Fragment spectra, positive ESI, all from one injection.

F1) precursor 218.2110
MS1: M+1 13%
57.071 4 C4H9+
70.065 8
71.086 3 C5H11+
88.076 11
89.079 1
98.978 1
102.091 3
106.086 6
116.989 2
126.970 1
135.000 1
144.983 1
154.967 2
162.993 2
172.978 4
190.988 5
194.976 2
200.201 7 C12H26NO+ loss of H2O
200.972 9
201.203 1
203.141 1
218.211 100 precursor
Composition C12H28NO2+; not identified further. Eluted at 5.3 min. CE 40.

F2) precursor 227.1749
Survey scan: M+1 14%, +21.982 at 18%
55.055 2 C4H7+
69.070 8 C5H9+
73.066 1
75.962 1
79.055 5 C6H7+
96.081 25 C6H10N+
100.112 9 C6H14N+
113.107 5 C6H13N2+
114.092 19 C6H12NO+
115.075 1 C6H11O2+
136.141 1
145.009 2
162.948 1
162.993 1
180.960 3
181.036 1
184.099 4
209.164 15
221.982 2
227.175 100 precursor
Composition C12H23N2O2+; not identified further. Eluted at 5.3 min. CE 40.

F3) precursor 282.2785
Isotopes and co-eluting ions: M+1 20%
55.055 25 C4H7+
57.070 24 C4H9+
67.055 8 C5H7+
69.070 38 C5H9+
71.086 9 C5H11+
81.070 17 C6H9+
83.086 32 C6H11+
86.993 9
93.071 7 C7H9+
95.086 14 C7H11+
97.101 21 C7H13+
111.081 8 C7H11O+
114.091 9 C6H12NO+
121.100 8 C9H13+
190.990 7
198.926 33
235.973 23
240.973 27
247.241 21 C18H31+ loss of H2O + NH3
258.979 12
265.253 15 C18H33O+ loss of NH3
282.278 100 precursor
Composition C18H36NO+; not identified further. Likely class: Fatty Acyls. Eluted at 5.3 min. CE 40.

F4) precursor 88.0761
55.055 7
60.045 3 C2H6NO+ loss of C2H4
64.974 1
69.984 2
70.066 10 C4H8N+ loss of H2O
70.980 2
71.073 1
72.045 29 C3H6NO+ loss of CH4
88.076 100 precursor
Composition C4H10NO+; not identified further. Eluted at 5.4 min. CE 40.
Candidates for C4H9NO [M+H]+, with the chance of each: Isobutyramide, CC(C)C(N)=O: 34%; Dimethylacetamide, CC(=O)N(C)C: 17%; Butyramide, CCCC(N)=O: 13%; 2-amino-2-methylcyclopropan-1-ol, CC1(N)CC1O: 4%; butanal oxime, CCCC=NO: 4%; something else: 28%

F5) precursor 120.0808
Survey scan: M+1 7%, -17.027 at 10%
65.039 3 C5H5+ loss of C3H5N
68.084 1
77.039 2 C6H5+ loss of C2H5N
79.054 2 C6H7+ loss of C2H3N
91.054 5 C7H7+ loss of CH3N
92.058 2
93.070 12 C7H9+ loss of HCN
95.049 3
103.054 43 C8H7+ loss of NH3
104.057 4
120.081 100 precursor
Composition C8H10N+; not identified further. Eluted at 5.4 min. CE 40.

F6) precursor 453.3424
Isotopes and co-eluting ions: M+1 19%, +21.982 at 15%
69.070 13 C5H9+
79.055 5 C6H7+
96.081 38 C6H10N+
100.112 6 C6H14N+
113.107 17 C6H13N2+
114.091 87 C6H12NO+
115.095 5
209.164 54 C12H21N2O+
210.156 3
226.190 15
227.176 5 C12H23N2O2+
228.158 12
322.248 23
323.248 6
339.272 5
340.264 5 C23H34NO+
435.332 31
436.332 7
453.342 100 precursor
Composition C24H45N4O4+; not identified further. Likely class: Lactams. Eluted at 5.4 min. CE 40.

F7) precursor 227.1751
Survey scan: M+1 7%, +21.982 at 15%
55.055 2 C4H7+
68.050 1 C4H6N+
69.070 8 C5H9+
79.054 4 C6H7+
96.081 22 C6H10N+
97.084 1
100.112 9 C6H14N+
103.983 1
113.108 4 C6H13N2+
114.091 16 C6H12NO+
115.075 1 C6H11O2+
145.010 2
162.952 1
162.995 1
180.961 2
184.099 2
203.971 2
209.165 14 C12H21N2O+ loss of H2O
210.168 1
214.946 2
221.982 1
227.175 100 precursor
Composition C12H23N2O2+; not identified further. Eluted at 5.4 min. CE 40.

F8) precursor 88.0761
55.055 7
56.050 2 C3H6N+ loss of CH4O
60.045 4 C2H6NO+ loss of C2H4
64.082 1
69.983 2
70.066 11 C4H8N+ loss of H2O
70.980 2
72.045 24 C3H6NO+ loss of CH4
88.076 100 precursor
Composition C4H10NO+; not identified further. Eluted at 5.4 min. CE 40.
Candidates for C4H9NO [M+H]+, with the chance of each: Isobutyramide, CC(C)C(N)=O: 34%; Dimethylacetamide, CC(=O)N(C)C: 17%; Butyramide, CCCC(N)=O: 13%; 2-amino-2-methylcyclopropan-1-ol, CC1(N)CC1O: 4%; butanal oxime, CCCC=NO: 4%; something else: 28%

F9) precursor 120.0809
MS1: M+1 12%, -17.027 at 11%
60.951 2
65.039 3 C5H5+ loss of C3H5N
91.054 6 C7H7+ loss of CH3N
91.858 2
93.070 14 C7H9+ loss of HCN
94.112 2
103.054 45 C8H7+ loss of NH3
104.059 3
105.070 2
120.081 100 precursor
Composition C8H10N+; not identified further. Eluted at 5.4 min. CE 40.

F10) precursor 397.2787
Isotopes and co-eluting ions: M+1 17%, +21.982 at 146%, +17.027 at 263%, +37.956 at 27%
57.034 3 C3H5O+
59.050 32 C3H7O+
87.044 8
89.060 100 C4H9O2+
90.063 2
103.075 4
117.091 4 C6H13O2+
147.102 43 C7H15O3+
148.104 3
205.144 13 C10H21O4+
215.937 3
263.185 3 C13H27O5+
303.051 4
344.216 7
354.885 2
362.229 12
397.274 2
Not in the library, but it fragments like PPG (7) (CC(O)COC(C)COC(C)COC(C)COC(C)COC(C)COC(C)CO) offset by -28.0313 = -C2H4. Likely C19H40O8, observed as [M+H]+. Treat the relationship as a lead only. Eluted at 5.4 min. CE 40.

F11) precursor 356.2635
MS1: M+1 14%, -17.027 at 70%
59.050 29 C3H7O+
73.047 12
87.045 8 C4H7O2+
89.060 100 C4H9O2+
147.101 46 C7H15O3+
161.095 16
205.143 20
218.984 12
249.186 16
339.233 32
340.237 8
Likely formula C16H34O7 ([M+NH4]+, ion C16H38NO7+). Likely class: Organooxygen compounds. Eluted at 5.5 min. CE 40.
Candidates for C16H34O7 [M+NH4]+, with the chance of each: CC(O)COC(C)COC(C)COC(C)COCCOCCO: 11%; CC(CO)OCC(C)OCC(C)OCC(C)OCCOCCO (in silico): 4%; something else: 85%

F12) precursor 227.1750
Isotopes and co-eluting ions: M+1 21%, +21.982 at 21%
55.054 2 C4H7+
69.070 9 C5H9+
79.054 4 C6H7+
86.097 1
96.081 29 C6H10N+
97.064 2 C6H9O+
100.112 8 C6H14N+
113.107 3 C6H13N2+
114.091 20 C6H12NO+
115.076 2 C6H11O2+
121.994 1
145.009 3
162.994 2
180.959 4
181.033 1
184.100 2
203.974 2
204.048 1
209.165 15 C12H21N2O+ loss of H2O
210.166 1
221.981 3
227.175 100 precursor
Composition C12H23N2O2+; not identified further. Eluted at 5.5 min. CE 40.

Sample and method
Organism or sample type: Homo sapiens
MS platform: Thermo Q Exactive HF-X Orbitrap
Material: gastric cancer cells
Method: positive ion mode
Genotype: non-targeting control shRNA
Strain: SNU-668 Erastin-resistant
Sample: sample source: NC5; treatment: Control
Project: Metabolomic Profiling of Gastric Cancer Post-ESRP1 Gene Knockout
